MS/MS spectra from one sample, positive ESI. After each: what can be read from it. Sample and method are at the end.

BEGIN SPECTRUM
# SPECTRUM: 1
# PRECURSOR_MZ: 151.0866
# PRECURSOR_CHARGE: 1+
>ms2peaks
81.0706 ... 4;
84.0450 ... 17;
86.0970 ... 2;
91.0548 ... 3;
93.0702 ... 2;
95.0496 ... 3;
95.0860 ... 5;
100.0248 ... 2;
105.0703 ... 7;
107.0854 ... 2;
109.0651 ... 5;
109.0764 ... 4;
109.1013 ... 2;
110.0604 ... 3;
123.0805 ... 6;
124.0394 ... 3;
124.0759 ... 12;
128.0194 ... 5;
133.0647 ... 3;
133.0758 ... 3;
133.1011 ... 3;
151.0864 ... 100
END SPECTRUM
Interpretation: Ion formula C8H11N2O+; adduct and structure open. (p = 0.99). RT = 2.2 min

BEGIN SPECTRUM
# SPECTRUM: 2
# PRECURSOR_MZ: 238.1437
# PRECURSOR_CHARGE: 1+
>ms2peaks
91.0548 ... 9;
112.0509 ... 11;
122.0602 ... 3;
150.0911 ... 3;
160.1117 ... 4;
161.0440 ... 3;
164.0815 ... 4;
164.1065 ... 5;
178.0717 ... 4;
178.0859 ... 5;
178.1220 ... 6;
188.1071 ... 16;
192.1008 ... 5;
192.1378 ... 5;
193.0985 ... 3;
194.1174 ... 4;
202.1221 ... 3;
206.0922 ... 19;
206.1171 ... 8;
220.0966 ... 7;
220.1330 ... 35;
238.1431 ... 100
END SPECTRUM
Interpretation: Ion formula C13H20NO3+; adduct and structure open. (p = 0.98). RT = 2.6 min

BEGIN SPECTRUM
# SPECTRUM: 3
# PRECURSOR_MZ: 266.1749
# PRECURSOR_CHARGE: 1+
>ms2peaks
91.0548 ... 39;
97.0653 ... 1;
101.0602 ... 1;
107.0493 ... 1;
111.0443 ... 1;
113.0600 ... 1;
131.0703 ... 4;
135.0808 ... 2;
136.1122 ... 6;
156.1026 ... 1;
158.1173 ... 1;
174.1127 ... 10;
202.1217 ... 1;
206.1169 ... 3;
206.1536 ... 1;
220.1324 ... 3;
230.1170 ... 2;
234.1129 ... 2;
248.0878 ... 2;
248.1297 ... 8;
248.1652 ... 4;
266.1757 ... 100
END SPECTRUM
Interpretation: Fragments: 248.1652 C15H22NO2+, 206.1169 C12H16NO2+, 174.1127 C8H16NO3+, 136.1122 C9H14N+, 131.0703 C6H11O3+, 91.0548 C7H7+. Ion formula C15H24NO3+; adduct and structure open. (p = 1.00). RT = 2.7 min

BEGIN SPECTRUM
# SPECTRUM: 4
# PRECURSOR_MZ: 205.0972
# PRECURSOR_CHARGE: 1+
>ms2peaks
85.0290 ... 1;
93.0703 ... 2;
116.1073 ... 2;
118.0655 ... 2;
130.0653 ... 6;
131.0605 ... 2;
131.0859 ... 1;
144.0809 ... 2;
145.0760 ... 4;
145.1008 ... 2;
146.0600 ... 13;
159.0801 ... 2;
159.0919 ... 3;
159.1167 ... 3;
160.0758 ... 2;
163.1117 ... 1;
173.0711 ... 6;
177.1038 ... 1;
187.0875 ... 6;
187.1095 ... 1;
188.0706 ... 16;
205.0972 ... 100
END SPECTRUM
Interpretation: C11H13N2O2+; most likely C11H12N2O2 as [M+H]+. No structure assigned. (p = 0.83). RT = 2.5 min.
Structure candidates for C11H12N2O2 [M+H]+, most likely first: 2-(1H-indol-3-ylmethylamino)acetic acid, O=C(O)CNCc1c[nH]c2ccccc12 (0.08); Tryptophan, NC(Cc1c[nH]c2ccccc12)C(=O)O (0.04); not listed (0.88)

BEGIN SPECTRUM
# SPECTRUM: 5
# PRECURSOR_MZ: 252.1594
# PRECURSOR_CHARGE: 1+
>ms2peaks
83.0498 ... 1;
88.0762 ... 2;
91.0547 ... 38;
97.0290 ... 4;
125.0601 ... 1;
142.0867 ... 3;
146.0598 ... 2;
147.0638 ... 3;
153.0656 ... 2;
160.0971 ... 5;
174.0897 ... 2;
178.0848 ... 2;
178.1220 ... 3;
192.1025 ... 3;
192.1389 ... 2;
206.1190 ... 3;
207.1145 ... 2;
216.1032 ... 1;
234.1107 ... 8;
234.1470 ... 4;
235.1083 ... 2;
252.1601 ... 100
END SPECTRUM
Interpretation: Ion formula C14H22NO3+; adduct and structure open. (p = 1.00). RT = 2.0 min

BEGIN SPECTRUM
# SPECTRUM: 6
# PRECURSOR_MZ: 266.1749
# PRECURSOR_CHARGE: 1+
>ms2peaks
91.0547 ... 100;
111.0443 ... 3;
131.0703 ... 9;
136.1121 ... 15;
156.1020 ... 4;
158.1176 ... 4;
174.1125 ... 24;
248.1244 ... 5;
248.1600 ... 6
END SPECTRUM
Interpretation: Unknown. RT = 2.5 min

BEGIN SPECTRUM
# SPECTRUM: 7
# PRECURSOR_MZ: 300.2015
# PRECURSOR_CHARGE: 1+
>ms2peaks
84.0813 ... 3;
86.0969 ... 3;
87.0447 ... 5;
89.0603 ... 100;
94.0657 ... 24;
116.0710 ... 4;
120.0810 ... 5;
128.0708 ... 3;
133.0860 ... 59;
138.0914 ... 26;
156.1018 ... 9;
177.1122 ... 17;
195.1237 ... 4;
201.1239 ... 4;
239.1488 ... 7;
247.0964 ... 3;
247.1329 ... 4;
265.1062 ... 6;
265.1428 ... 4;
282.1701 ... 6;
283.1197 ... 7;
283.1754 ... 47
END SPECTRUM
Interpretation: Ion formula C12H30NO7+; adduct and structure open. Likely class: Organooxygen compounds. (p = 1.00). RT = 2.5 min

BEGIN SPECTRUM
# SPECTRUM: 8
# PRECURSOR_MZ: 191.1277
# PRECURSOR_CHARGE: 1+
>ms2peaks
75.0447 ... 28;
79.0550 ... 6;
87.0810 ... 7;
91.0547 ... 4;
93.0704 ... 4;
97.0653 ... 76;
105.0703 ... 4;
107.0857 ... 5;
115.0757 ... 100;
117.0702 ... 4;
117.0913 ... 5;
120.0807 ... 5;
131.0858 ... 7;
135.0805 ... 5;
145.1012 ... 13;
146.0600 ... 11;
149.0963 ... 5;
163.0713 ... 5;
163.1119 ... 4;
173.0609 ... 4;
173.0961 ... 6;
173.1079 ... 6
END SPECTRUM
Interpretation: Ion formula C9H19O4+; adduct and structure open. (p = 1.00). RT = 3.1 min

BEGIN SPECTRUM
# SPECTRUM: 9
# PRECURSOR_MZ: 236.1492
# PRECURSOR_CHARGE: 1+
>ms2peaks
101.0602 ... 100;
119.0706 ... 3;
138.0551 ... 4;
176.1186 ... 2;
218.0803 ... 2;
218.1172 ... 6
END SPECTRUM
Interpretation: C10H22NO5+; most likely C10H18O5 as [M+NH4]+. No structure assigned. (p = 0.94). RT = 2.8 min.
Structure candidates for C10H18O5 [M+NH4]+, most likely first: 4-(4-hydroxypentanoyloxy)pentanoic acid, CC(O)CCC(=O)OC(C)CCC(=O)O (0.07); 5-(5-hydroxypentanoyloxy)pentanoic acid, O=C(O)CCCCOC(=O)CCCCO (0.06); not listed (0.87)

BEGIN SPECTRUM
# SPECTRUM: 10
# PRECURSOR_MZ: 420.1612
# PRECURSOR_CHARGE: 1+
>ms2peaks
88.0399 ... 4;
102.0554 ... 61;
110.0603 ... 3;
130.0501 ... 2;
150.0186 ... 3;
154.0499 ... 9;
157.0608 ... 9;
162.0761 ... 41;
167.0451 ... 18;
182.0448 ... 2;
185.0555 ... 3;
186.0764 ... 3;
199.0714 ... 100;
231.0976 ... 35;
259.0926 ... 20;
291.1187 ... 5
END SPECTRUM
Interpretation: C16H26N3O10+; most likely C16H25N3O10 as [M+H]+. No structure assigned. (p = 0.99). RT = 3.0 min

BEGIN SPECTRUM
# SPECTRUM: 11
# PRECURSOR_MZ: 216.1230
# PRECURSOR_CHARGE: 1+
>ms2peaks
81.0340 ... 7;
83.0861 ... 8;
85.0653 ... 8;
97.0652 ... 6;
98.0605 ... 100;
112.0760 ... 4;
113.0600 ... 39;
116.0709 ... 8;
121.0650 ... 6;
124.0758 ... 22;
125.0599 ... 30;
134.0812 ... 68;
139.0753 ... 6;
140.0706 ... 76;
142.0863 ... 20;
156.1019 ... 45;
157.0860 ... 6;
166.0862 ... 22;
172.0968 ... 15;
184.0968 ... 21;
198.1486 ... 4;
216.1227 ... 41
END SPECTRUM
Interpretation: Ion formula C10H18NO4+; adduct and structure open. (p = 1.00). RT = 2.2 min

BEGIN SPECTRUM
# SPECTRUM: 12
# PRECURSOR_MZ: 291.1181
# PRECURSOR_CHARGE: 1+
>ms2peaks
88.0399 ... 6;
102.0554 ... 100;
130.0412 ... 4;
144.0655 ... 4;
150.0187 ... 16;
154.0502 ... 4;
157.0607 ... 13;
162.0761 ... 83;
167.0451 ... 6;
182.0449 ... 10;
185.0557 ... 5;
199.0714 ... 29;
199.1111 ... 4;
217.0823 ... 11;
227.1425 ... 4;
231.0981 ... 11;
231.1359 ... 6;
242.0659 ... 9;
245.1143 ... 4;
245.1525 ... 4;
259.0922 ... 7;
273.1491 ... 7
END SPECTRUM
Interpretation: Assigned ions: 199.0714 C8H11N2O4+, 162.0761 C6H12NO4+, 150.0187 C7H4NO3+, 102.0554 C4H8NO2+. C11H19N2O7+; most likely C11H18N2O7 as [M+H]+. No structure assigned. Likely class: Carboxylic acids and derivatives. (p = 0.96). RT = 1.9 min

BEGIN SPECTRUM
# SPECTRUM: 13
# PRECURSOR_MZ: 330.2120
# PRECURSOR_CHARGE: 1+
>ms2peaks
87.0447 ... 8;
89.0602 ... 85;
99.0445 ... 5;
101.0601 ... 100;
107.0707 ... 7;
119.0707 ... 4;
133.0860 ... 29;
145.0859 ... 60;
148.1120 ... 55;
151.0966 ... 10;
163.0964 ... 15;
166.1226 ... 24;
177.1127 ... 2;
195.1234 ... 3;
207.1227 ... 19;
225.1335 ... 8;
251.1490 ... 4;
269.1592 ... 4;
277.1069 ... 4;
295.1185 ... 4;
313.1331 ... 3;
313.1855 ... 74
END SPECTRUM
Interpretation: Ion formula C13H32NO8+; adduct and structure open. Likely class: Glycerolipids. (p = 0.99). RT = 2.6 min

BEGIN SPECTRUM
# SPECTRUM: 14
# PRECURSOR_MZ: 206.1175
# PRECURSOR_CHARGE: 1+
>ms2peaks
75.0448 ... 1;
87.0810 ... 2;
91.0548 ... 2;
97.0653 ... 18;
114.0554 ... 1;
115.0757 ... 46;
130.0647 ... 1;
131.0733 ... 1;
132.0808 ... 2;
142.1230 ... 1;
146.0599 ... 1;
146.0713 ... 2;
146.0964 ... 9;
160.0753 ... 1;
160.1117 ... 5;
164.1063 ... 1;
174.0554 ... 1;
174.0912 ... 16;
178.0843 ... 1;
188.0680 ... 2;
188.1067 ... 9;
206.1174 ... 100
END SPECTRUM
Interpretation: Ion formula C12H16NO2+; adduct and structure open. (p = 0.97). RT = 2.9 min

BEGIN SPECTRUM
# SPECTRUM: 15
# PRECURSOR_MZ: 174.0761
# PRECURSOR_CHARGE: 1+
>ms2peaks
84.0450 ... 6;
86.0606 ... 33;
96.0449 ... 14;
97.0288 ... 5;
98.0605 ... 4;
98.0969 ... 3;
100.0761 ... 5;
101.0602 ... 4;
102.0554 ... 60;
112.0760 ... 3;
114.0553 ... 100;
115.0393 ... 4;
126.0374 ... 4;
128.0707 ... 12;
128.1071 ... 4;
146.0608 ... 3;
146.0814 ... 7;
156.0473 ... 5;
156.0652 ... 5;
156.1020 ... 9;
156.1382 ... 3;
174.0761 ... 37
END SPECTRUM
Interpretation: Ion formula C7H12NO4+; adduct and structure open. Likely class: Carboxylic acids and derivatives. (p = 0.99). RT = 1.3 min

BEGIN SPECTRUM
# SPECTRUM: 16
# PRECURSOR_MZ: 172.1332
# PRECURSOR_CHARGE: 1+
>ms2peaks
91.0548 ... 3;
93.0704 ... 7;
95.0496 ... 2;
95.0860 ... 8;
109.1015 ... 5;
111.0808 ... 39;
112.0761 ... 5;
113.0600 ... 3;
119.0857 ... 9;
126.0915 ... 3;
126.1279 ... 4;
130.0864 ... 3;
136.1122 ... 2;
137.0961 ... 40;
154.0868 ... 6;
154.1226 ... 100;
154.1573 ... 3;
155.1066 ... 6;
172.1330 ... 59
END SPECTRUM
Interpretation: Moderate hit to gabapentin, NCC1(CC(=O)O)CCCCC1; C9H17NO2 as [M+H]+. The formula is firmer than the structure. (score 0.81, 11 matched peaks). RT = 2.7 min

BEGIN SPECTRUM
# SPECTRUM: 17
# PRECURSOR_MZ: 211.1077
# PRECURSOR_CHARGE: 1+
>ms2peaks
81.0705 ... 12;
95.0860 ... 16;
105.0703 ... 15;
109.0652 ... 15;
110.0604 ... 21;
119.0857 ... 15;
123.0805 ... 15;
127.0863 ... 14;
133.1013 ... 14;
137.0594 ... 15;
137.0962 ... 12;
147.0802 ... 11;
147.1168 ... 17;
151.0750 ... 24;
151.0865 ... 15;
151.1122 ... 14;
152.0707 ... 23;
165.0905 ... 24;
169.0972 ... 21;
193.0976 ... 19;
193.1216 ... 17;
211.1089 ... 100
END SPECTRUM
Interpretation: Ion formula C10H15N2O3+; adduct and structure open. (p = 0.99). RT = 1.3 min

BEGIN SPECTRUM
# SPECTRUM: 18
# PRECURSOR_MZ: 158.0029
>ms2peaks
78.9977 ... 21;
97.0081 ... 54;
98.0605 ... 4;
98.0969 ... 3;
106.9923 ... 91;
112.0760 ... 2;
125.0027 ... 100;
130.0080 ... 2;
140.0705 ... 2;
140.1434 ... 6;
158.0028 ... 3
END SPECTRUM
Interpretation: No annotation. RT = 1.7 min

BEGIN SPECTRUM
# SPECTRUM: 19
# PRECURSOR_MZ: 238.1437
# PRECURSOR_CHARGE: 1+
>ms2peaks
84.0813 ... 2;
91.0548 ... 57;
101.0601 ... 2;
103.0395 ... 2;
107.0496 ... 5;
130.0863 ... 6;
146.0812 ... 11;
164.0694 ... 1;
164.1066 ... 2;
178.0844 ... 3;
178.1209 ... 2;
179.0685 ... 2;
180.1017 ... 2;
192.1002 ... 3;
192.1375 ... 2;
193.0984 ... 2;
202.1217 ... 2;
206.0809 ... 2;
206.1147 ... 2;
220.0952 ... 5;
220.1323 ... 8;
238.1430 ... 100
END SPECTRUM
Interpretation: Fragment formulas: 146.0812 C6H12NO3+, 91.0548 C7H7+. Ion formula C13H20NO3+; adduct and structure open. (p = 0.99). RT = 2.1 min

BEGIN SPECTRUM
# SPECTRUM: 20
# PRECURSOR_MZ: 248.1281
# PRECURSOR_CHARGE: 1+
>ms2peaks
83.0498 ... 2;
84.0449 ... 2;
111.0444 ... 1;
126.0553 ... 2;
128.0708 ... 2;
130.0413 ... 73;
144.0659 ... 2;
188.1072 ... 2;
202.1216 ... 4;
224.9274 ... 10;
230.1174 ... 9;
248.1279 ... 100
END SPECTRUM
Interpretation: Ion formula C14H18NO3+; adduct and structure open. (p = 0.98). RT = 1.6 min

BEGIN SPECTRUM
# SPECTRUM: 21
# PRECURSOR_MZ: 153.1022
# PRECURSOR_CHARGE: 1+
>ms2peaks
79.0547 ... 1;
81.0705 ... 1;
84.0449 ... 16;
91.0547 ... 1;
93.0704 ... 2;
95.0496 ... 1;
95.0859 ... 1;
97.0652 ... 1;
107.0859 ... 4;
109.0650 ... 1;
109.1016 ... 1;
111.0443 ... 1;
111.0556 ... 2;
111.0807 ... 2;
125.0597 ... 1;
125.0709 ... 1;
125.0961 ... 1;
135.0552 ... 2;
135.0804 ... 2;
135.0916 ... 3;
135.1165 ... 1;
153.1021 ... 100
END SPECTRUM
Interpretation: Fragment formulas: 93.0704 C7H9+, 84.0449 C4H6NO+. Ion formula C8H13N2O+; adduct and structure open. (p = 1.00). RT = 2.6 min

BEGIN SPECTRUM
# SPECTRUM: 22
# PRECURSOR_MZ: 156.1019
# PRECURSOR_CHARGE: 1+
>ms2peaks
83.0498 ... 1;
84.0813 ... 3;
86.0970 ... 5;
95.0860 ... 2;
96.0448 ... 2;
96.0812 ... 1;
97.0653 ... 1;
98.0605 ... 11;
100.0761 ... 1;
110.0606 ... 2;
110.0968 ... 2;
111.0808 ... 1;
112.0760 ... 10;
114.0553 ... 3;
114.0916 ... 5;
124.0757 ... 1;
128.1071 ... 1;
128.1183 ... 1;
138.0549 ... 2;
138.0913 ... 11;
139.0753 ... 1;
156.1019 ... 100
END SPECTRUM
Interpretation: Ion formula C8H14NO2+; adduct and structure open. (p = 0.99). RT = 2.4 min

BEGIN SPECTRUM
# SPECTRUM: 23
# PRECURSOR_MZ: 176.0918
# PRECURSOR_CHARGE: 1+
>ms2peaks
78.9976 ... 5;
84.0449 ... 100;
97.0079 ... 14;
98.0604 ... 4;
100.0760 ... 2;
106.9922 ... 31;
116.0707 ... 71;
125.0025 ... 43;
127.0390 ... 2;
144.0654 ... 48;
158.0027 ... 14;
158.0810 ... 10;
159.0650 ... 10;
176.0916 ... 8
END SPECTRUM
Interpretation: Peaks explained: 144.0654 C6H10NO3+, 116.0707 C5H10NO2+, 84.0449 C4H6NO+. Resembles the [M+H]+ spectrum of Glutamic acid gamma methyl ester (COC(=O)CCC(N)C(=O)O, m/z 162.0761); the precursor differs by +CH2. (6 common, 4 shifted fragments) Likely C7H13NO4, observed as [M+H]+. Treat the relationship as a lead only. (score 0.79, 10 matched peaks). RT = 1.1 min

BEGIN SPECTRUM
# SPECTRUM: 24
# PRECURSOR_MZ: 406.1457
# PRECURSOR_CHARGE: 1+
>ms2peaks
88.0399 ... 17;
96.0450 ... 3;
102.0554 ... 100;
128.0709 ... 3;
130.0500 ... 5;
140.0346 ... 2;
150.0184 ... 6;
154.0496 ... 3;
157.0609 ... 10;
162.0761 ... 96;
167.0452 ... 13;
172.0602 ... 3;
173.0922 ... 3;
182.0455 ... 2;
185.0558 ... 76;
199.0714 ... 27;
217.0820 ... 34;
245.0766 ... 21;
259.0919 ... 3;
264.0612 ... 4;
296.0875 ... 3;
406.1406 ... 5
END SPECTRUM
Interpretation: Assigned ions: 185.0558 C7H9N2O4+, 162.0761 C6H12NO4+, 102.0554 C4H8NO2+. C15H24N3O10+; most likely C15H23N3O10 as [M+H]+. No structure assigned. Likely class: Polypeptides. (p = 1.00). RT = 2.3 min

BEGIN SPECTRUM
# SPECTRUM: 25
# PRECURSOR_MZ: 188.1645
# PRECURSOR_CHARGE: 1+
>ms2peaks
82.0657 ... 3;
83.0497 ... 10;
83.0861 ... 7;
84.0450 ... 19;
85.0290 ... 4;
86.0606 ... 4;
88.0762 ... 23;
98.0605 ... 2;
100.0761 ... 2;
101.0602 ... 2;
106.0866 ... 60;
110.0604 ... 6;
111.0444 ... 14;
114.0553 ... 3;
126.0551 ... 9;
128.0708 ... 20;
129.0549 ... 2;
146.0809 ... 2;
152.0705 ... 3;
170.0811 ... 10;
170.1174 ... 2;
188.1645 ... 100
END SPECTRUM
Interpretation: C10H22NO2+; most likely C10H21NO2 as [M+H]+. No structure assigned. (p = 0.98). RT = 1.8 min.
Structure candidates for C10H21NO2 [M+H]+, most likely first: Cyclohexyldiethanolamine, OCCN(CCO)C1CCCCC1 (0.13); not listed (0.87)

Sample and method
Source given for the study: environmental samples
Mass spectrometer: Q Exactive
Preparation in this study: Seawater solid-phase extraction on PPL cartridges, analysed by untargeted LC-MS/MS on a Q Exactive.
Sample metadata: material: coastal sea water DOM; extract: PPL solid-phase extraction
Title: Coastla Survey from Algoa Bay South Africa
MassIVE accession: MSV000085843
